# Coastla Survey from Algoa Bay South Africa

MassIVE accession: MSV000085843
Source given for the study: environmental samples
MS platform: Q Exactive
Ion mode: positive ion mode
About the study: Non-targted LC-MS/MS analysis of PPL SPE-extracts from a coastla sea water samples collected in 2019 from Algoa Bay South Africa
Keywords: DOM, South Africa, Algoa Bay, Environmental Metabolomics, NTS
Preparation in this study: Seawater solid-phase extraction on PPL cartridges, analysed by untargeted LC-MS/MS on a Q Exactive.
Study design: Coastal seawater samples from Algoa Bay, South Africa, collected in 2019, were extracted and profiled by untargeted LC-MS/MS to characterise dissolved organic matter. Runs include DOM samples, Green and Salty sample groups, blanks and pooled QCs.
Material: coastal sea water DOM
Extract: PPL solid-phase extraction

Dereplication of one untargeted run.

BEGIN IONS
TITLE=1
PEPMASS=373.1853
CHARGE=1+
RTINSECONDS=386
173.081 100 C8H13O4+
155.070 61 C8H11O3+
111.044 31 C6H7O2+
129.055 20 C6H9O3+
373.188 16 C18H29O8+ (precursor)
101.060 13 C5H9O2+
83.050 12 C5H7O+
227.127 6
147.065 5 C6H11O4+
127.075 5 C7H11O2+
245.138 4 C12H21O5+
183.101 3
END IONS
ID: Ion formula C18H29O8+; adduct and structure open. (p = 0.92)

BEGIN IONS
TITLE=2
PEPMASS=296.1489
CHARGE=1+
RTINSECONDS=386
279.123 100 C15H19O5+
189.127 60
261.112 48 C15H17O4+
215.107 38 C14H15O2+
233.117 23 C14H17O3+
159.117 21 C12H15+
171.117 19
243.101 15
187.112 13 C13H15O+
173.096 7 C12H13O+
199.112 7 C14H15O+
174.104 5
156.093 4
119.086 4 C9H11+
END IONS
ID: Level 3: related to the [M+NH4]+ ion of Ambrosic acid, C=C(C(=O)O)C1CC2(C)C(=O)CCC23OC1CC3C, with +O -H2 (+13.9793 Da). 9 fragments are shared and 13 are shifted. That gives C15H18O5 ([M+NH4]+). The formula is firmer than the structure.

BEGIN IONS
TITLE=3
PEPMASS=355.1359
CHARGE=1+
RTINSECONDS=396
355.136 100 C15H24NaO8+ (precursor)
183.063 24 C7H12NaO4+
187.096 12 C9H15O4+
169.047 11 C6H10NaO4+
209.078 7 C9H14NaO4+
195.063 6 C8H12NaO4+
173.081 6 C8H13O4+
155.070 4 C8H11O3+
111.044 2 C6H7O2+
269.812 1
258.120 1
171.117 1 C13H15+
283.792 1
93.070 1 C7H9+
END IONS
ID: Ion C15H24NaO8+, likely [M+Na]+ of C15H24O8; structure open. Class: Carboxylic acids and derivatives. (p = 0.99)

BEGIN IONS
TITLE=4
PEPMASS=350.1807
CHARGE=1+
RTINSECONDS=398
173.081 100 C8H13O4+
187.096 67 C9H15O4+
155.070 22 C8H11O3+
111.044 11 C6H7O2+
129.055 4
143.070 4
161.081 3
83.050 3
101.060 3
115.075 2
END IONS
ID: Ion C15H28NO8+, likely [M+NH4]+ of C15H24O8; structure open. Class: Carboxylic acids and derivatives. (p = 0.99)

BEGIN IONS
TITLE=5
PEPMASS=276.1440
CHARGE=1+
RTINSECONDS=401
155.070 100 C8H11O3+
259.118 52 C12H19O6+
87.045 37 C4H7O2+
173.081 16 C8H13O4+
276.142 11 C12H22NO6+ (precursor)
241.107 9 C12H17O5+
138.055 3
136.096 2
END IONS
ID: Ion formula C12H22NO6+; adduct and structure open. (p = 1.00)

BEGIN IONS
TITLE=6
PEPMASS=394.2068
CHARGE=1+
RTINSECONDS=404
187.096 100 C9H15O4+
217.107 57 C10H17O5+
155.070 51 C8H11O3+
173.081 11 C8H13O4+
359.172 11 C17H27O8+
111.044 10 C6H7O2+
129.055 4 C6H9O3+
83.050 4
199.097 3
115.076 2
143.070 2
345.154 2
END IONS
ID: Ion C17H32NO9+, likely [M+NH4]+ of C17H28O9; structure open. Class: Carboxylic acids and derivatives. (p = 1.00).
Possible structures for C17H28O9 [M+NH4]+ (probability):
  COC(=O)CCCCC(=O)OCCOCCOC(=O)CCCCC(=O)O (in silico) 14%
  something else 86%

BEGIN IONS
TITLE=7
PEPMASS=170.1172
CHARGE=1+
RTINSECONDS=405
86.097 100 C5H12N+
128.107 34 C7H14NO+
170.117 10 C9H16NO2+ (precursor)
END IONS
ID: Ion formula C9H16NO2+; adduct and structure open. May be an in-source fragment. (p = 0.99)

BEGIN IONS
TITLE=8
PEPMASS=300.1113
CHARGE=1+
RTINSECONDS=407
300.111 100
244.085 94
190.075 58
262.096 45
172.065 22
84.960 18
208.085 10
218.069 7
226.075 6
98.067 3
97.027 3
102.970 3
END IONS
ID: No annotation.

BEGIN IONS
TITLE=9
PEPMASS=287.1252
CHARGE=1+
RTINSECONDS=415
287.125 100 C15H20NaO4+ (precursor)
214.096 17 C12H15NaO2+•
215.104 15 C12H16NaO2+
269.114 14
241.123 6
269.155 5
187.111 4 C11H16NaO+
213.126 4 C13H18NaO+
227.142 4
135.081 3 C9H11O+
107.086 3 C8H11+
159.117 3 C12H15+
123.080 3 C8H11O+
159.081 3 C11H11O+
END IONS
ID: Ion C15H20NaO4+, likely [M+Na]+ of C15H20O4; structure open. (p = 0.94)

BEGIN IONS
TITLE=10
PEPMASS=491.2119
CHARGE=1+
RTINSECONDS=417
173.081 100 C8H13O4+
155.070 28 C8H11O3+
345.154 22 C16H25O8+
217.107 9 C10H17O5+
111.044 8 C6H7O2+
83.050 4
129.055 3
101.060 3
END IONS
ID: Ion C22H35O12+, likely [M+H]+ of C22H34O12; structure open. (p = 0.73).
Possible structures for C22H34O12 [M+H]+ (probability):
  O=C(O)CCCCC(=O)OCCOC(=O)CCCCC(=O)OCCOC(=O)CCCCC(=O)O (in silico) 19%
  something else 81%

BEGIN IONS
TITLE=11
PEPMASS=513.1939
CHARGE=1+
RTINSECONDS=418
513.194 100 C22H34NaO12+ (precursor)
341.121 41 C14H22NaO8+
367.136 14 C16H24NaO8+
169.047 9 C6H10NaO4+
173.081 9 C8H13O4+
195.063 6 C8H12NaO4+
155.070 4 C8H11O3+
111.044 1
213.073 1
385.146 1
345.155 1
END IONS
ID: Ion C22H34NaO12+, likely [M+Na]+ of C22H34O12; structure open. Class: Carboxylic acids and derivatives. (p = 1.00).
Possible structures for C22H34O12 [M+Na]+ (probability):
  O=C(O)CCCCC(=O)OCCOC(=O)CCCCC(=O)OCCOC(=O)CCCCC(=O)O (in silico) 17%
  something else 83%

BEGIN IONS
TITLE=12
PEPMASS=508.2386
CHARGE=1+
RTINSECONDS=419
173.081 100 C8H13O4+
345.154 30 C16H25O8+
155.070 22 C8H11O3+
217.107 8 C10H17O5+
111.044 6 C6H7O2+
473.202 3
129.055 3
83.050 2
101.060 2
END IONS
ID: Ion C22H38NO12+, likely [M+NH4]+ of C22H34O12; structure open. Class: Carboxylic acids and derivatives. (p = 0.89).
Possible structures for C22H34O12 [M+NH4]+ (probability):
  O=C(O)CCCCC(=O)OCCOC(=O)CCCCC(=O)OCCOC(=O)CCCCC(=O)O (in silico) 19%
  bis[2-[2-(4-oxobutanoyloxy)ethoxy]ethyl] hexanedioate, O=CCCC(=O)OCCOCCOC(=O)CCCCC(=O)OCCOCCOC(=O)CCC=O 3%
  something else 78%

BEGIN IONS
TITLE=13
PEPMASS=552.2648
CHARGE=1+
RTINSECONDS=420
173.081 100 C8H13O4+
155.070 51 C8H11O3+
217.107 43 C10H17O5+
345.154 30 C16H25O8+
389.180 11 C18H29O9+
111.044 10 C6H7O2+
517.228 9 C24H37O12+
83.050 4 C5H7O+
129.055 4 C6H9O3+
101.060 3
199.096 3
END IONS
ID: Ion C24H42NO13+, likely [M+NH4]+ of C24H38O13; structure open. (p = 0.98).
Possible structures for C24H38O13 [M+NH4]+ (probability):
  O=C(O)CCCCC(=O)OCCOC(=O)CCCCC(=O)OCCOC(=O)CCCCC(=O)OCCO (in silico) 8%
  O=C(O)CCCCC(=O)OCCOCCOC(=O)CCCCC(=O)OCCOC(=O)CCCCC(=O)O (in silico) 3%
  something else 89%

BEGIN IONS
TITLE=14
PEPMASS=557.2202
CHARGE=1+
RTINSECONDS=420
557.220 100 C24H38NaO13+ (precursor)
385.147 24 C16H26NaO9+
341.121 20 C14H22NaO8+
213.073 11 C8H14NaO5+
411.162 10 C18H28NaO9+
155.070 10 C8H11O3+
367.136 8 C16H24NaO8+
173.081 6 C8H13O4+
217.107 6 C10H17O5+
169.047 5 C6H10NaO4+
239.089 4 C10H16NaO5+
195.063 3 C8H12NaO4+
199.096 2 C10H15O4+
111.044 2 C6H7O2+
END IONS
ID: Ion C24H38NaO13+, likely [M+Na]+ of C24H38O13; structure open. (p = 0.99).
Possible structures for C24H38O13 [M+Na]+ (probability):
  O=C(O)CCCCC(=O)OCCOC(=O)CCCCC(=O)OCCOC(=O)CCCCC(=O)OCCO (in silico) 17%
  something else 83%

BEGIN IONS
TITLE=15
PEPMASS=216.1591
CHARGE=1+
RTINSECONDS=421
86.097 100 C5H12N+
170.118 98 C9H16NO2+
128.107 62 C7H14NO+ (piece *CN(CCCC)C(C)=O)
174.149 13 C9H20NO2+
216.159 3 C11H22NO3+ (precursor)
END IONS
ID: C11H21NO3, seen as [M+H]+; assigned to Ethyl 3-(N-butylacetamido)propionate, CCCCN(CCC(=O)OCC)C(C)=O. Class: Carboxylic acids and derivatives. (p = 0.96).
Possible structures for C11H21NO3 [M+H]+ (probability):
  Ethyl 3-(N-butylacetamido)propionate, CCCCN(CCC(=O)OCC)C(C)=O 96%
  something else 4%

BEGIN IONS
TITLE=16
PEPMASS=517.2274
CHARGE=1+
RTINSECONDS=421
173.081 100 C8H13O4+
155.070 53 C8H11O3+
111.044 16 C6H7O2+
83.050 9 C5H7O+
129.055 7 C6H9O3+
101.060 5 C5H9O2+
517.227 4 C24H37O12+ (precursor)
127.076 4
217.106 4
345.154 4
END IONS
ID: Best ion formula, uncertain: C24H37O12+. (p = 0.81)

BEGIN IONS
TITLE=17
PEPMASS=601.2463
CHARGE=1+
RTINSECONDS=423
601.247 100 C26H42NaO14+ (precursor)
385.147 30 C16H26NaO9+
411.163 15 C18H28NaO9+
213.073 11 C8H14NaO5+
155.070 10 C8H11O3+
217.107 5
429.172 4
239.088 4
173.081 3 C8H13O4+
199.097 2 C10H15O4+
83.086 2 C6H11+
455.189 2 C20H32NaO10+
111.045 1 C6H7O2+
83.050 1
END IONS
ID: Ion C26H42NaO14+, likely [M+Na]+ of C26H42O14; structure open. (p = 0.99).
Possible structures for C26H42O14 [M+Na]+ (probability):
  O=C(O)CCCCC(=O)OCCOCCOC(=O)CCCCC(=O)OCCOCCOC(=O)CCCCC(=O)O (in silico) 9%
  O=C(CCCCC(=O)OCCOC(=O)CCCCC(=O)OCCOC(=O)CCCCC(=O)OCCO)OCCO (in silico) 3%
  something else 88%

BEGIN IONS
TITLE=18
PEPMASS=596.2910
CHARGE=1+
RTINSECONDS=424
217.107 100 C10H17O5+
155.070 91 C8H11O3+
173.081 80 C8H13O4+
389.180 28 C18H29O9+
345.154 22 C16H25O8+
111.044 16 C6H7O2+
561.254 14
83.050 7 C5H7O+
129.055 6 C6H9O3+
517.228 5 C24H37O12+
199.097 5 C10H15O4+
127.076 4
101.060 4
433.206 3
END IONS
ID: Ion C26H46NO14+, likely [M+NH4]+ of C26H42O14; structure open. Class: Carboxylic acids and derivatives. (p = 0.91).
Possible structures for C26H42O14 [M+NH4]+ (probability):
  O=C(O)CCCCC(=O)OCCOCCOC(=O)CCCCC(=O)OCCOCCOC(=O)CCCCC(=O)O (in silico) 19%
  something else 81%

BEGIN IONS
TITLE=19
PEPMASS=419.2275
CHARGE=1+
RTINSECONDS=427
201.112 100 C10H17O4+
129.055 77 C6H9O3+
147.065 65 C6H11O4+
111.044 57 C6H7O2+
101.060 36 C5H9O2+
183.102 17 C10H15O3+
234.113 8
83.050 7 C5H7O+
329.161 3 C16H25O7+
209.117 2
END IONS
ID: Tentative: (AA-BD)2 linear (C20H34O9, [M+H]+), O=C(O)CCCCC(=O)OCCCCOC(=O)CCCCC(=O)OCCCCO, or a close isomer.

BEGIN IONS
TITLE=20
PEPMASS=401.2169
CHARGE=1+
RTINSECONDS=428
129.055 100 C6H9O3+
201.112 94 C10H17O4+
111.044 85 C6H7O2+
147.065 50 C6H11O4+
101.060 49 C5H9O2+
183.102 31 C10H15O3+
83.050 14 C5H7O+
383.185 9
355.188 7
278.996 6
145.102 6 C11H13+
265.247 6
140.892 6
217.961 6
END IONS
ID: Ion formula C20H33O8+; adduct and structure open. (p = 1.00)

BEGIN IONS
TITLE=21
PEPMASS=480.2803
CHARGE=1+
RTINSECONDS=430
173.081 100 C8H13O4+
373.186 70
129.055 34 C6H9O3+
111.044 32 C6H7O2+
155.070 31 C8H11O3+
201.112 27 C10H17O4+
147.065 19 C6H11O4+
101.060 17 C5H9O2+
245.138 14
183.102 8 C10H15O3+
83.050 7 C5H7O+
227.128 5 C12H19O4+
445.241 2
END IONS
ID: Ion C22H42NO10+, likely [M+NH4]+ of C22H38O10; structure open. (p = 0.99)

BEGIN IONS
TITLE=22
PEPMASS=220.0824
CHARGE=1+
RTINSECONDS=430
156.084 100 C8H14NS+
220.082 54 C9H18NOS2+ (precursor)
123.104 43
97.102 31 C7H13+
147.084 13 C7H15OS+
114.037 8 C5H8NS+
95.086 7 C7H11+
122.097 7 C8H12N+
108.081 5 C7H10N+
112.113 4 C7H14N+
100.022 3 C4H6NS+
161.099 3
87.027 2
127.058 2
END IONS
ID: Tentative: 7-Methylsulfinylheptyl isothiocyanate (C9H17NOS2, [M+H]+), CS(=O)CCCCCCCN=C=S, or a close isomer.

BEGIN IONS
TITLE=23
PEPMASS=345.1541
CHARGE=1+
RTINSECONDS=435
155.070 100 C8H11O3+
173.081 71 C8H13O4+
345.156 56 C16H25O8+ (precursor)
217.107 33
111.044 17 C6H7O2+
83.050 16 C5H7O+
327.160 7
129.055 5 C6H9O3+
127.075 5 C7H11O2+
101.060 4
113.060 4
299.163 4
281.153 4
89.024 3
END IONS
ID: Ion formula C16H25O8+; adduct and structure open. (p = 0.99)

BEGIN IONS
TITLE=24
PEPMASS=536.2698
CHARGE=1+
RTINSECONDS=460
173.081 100 C8H13O4+
373.186 32 C18H29O8+
155.070 22 C8H11O3+
111.044 17 C6H7O2+
201.112 14 C10H17O4+
129.055 12 C6H9O3+
101.060 7 C5H9O2+
147.065 6 C6H11O4+
501.232 5
183.102 3
83.050 3
245.138 3
227.127 2
END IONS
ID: Ion C24H42NO12+, likely [M+NH4]+ of C24H38O12; structure open. Class: Carboxylic acids and derivatives. (p = 1.00)

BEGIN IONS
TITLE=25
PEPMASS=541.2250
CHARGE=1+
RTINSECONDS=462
541.225 100 C24H38NaO12+ (precursor)
369.152 30 C16H26NaO8+
395.167 11 C18H28NaO8+
173.081 4 C8H13O4+
155.070 1 C8H11O3+
413.179 1
111.044 1
169.047 1
241.105 1
END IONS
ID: Ion C24H38NaO12+, likely [M+Na]+ of C24H38O12; structure open. (p = 1.00).
Possible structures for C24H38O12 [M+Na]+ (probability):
  O=C(O)CCCCC(=O)OCCOC(=O)CCCCCCC(=O)OCCOC(=O)CCCCC(=O)O (in silico) 15%
  something else 85%

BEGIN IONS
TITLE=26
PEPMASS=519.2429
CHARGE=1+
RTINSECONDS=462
173.081 100 C8H13O4+
155.070 24 C8H11O3+
373.186 23 C18H29O8+
111.044 19 C6H7O2+
129.055 12 C6H9O3+
201.112 12 C10H17O4+
101.060 10 C5H9O2+
147.065 6 C6H11O4+
83.050 5 C5H7O+
245.138 3
227.128 3
183.102 3
END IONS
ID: Ion C24H39O12+, likely [M+H]+ of C24H38O12; structure open. Class: Carboxylic acids and derivatives. (p = 0.75)

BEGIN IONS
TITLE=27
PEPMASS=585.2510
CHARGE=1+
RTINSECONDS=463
585.252 100 C26H42NaO13+ (precursor)
369.152 15 C16H26NaO8+
413.178 15 C18H30NaO9+
395.167 6 C18H28NaO8+
439.193 6
155.070 4 C8H11O3+
173.081 3 C8H13O4+
217.107 2 C10H17O5+
111.044 2 C6H7O2+
413.119 1
457.208 1 C22H33O10+
213.074 1 C8H14NaO5+
239.090 1 C10H16NaO5+
395.215 1
END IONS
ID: Ion C26H42NaO13+, likely [M+Na]+ of C26H42O13; structure open. (p = 0.99)

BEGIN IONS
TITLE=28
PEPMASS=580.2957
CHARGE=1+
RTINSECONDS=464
173.081 100 C8H13O4+
155.070 44 C8H11O3+
217.107 31 C10H17O5+
373.185 21 C18H29O8+
111.044 18 C6H7O2+
545.259 15 C26H41O12+
345.154 13 C16H25O8+
129.055 12 C6H9O3+
201.112 9 C10H17O4+
101.060 7 C5H9O2+
417.211 6 C20H33O9+
147.065 6 C6H11O4+
83.050 5 C5H7O+
227.128 4
END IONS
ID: Ion C26H46NO13+, likely [M+NH4]+ of C26H42O13; structure open. Class: Carboxylic acids and derivatives. (p = 0.97)

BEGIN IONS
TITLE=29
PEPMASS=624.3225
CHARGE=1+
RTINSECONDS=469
173.081 100 C8H13O4+
217.107 75 C10H17O5+
155.070 70 C8H11O3+
111.044 24 C6H7O2+
345.154 20
373.186 17 C18H29O8+
589.286 17 C28H45O13+
129.055 12 C6H9O3+
417.212 11 C20H33O9+
545.259 11 C26H41O12+
83.050 8 C5H7O+
101.060 8 C5H9O2+
227.127 8 C12H19O4+
245.138 8
END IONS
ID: Ion C28H50NO14+, likely [M+NH4]+ of C28H46O14; structure open. Class: Carboxylic acids and derivatives. (p = 0.91)

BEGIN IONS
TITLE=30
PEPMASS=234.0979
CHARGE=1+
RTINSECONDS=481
170.100 100 C9H16NS+
234.098 76 C10H20NOS2+ (precursor)
137.120 25
114.037 23 C5H8NS+
161.099 13 C8H17OS+
128.053 12 C6H10NS+
136.112 10 C9H14N+
108.081 7
119.085 5 C9H11+
84.081 5
122.096 5 C8H12N+
102.037 5
100.022 5
109.101 4
END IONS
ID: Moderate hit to 1-isothiocyanato-8-methanesulfinyloctane, CS(=O)CCCCCCCCN=C=S; C10H19NOS2 as [M+H]+. The formula is firmer than the structure. Belongs to Sulfoxides.

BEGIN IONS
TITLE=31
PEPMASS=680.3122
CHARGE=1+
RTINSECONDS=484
173.081 100 C8H13O4+
155.070 42 C8H11O3+
345.154 41 C16H25O8+
217.107 13 C10H17O5+
517.228 11 C24H37O12+
111.044 9 C6H7O2+
83.050 4
129.055 4
101.060 3
645.272 2
473.201 2
END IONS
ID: Ion C30H50NO16+, likely [M+NH4]+ of C30H46O16; structure open. (p = 0.91).
Possible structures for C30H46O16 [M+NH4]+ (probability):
  O=C(O)CCCCC(=O)OCCOC(=O)CCCCC(=O)OCCOC(=O)CCCCC(=O)OCCOC(=O)CCCCC(=O)O (in silico) 19%
  something else 81%

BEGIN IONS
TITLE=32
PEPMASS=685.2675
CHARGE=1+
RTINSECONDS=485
685.268 100 C30H46NaO16+ (precursor)
341.120 30 C14H22NaO8+
513.193 19
539.211 18 C24H36NaO12+
173.081 15 C8H13O4+
367.136 14
155.070 12 C8H11O3+
169.047 7 C6H10NaO4+
195.063 2 C8H12NaO4+
83.050 2
111.044 2 C6H7O2+
543.280 2
END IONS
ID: Ion C30H46NaO16+, likely [M+Na]+ of C30H46O16; structure open. Class: Carboxylic acids and derivatives. (p = 0.97).
Possible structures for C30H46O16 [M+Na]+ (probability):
  O=C(O)CCCCC(=O)OCCOC(=O)CCCCC(=O)OCCOC(=O)CCCCC(=O)OCCOC(=O)CCCCC(=O)O (in silico) 18%
  something else 82%

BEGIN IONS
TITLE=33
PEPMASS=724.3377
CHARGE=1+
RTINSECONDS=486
173.081 100 C8H13O4+
155.070 66 C8H11O3+
345.154 37 C16H25O8+
217.107 34 C10H17O5+
389.180 14 C18H29O9+
111.044 11 C6H7O2+
517.228 8 C24H37O12+
83.050 5 C5H7O+
129.055 5 C6H9O3+
689.305 4
561.255 3
101.060 3
127.075 3
83.086 2
END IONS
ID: Ion C32H54NO17+, likely [M+NH4]+ of C32H50O17; structure open. Class: Carboxylic acids and derivatives. (p = 0.77)
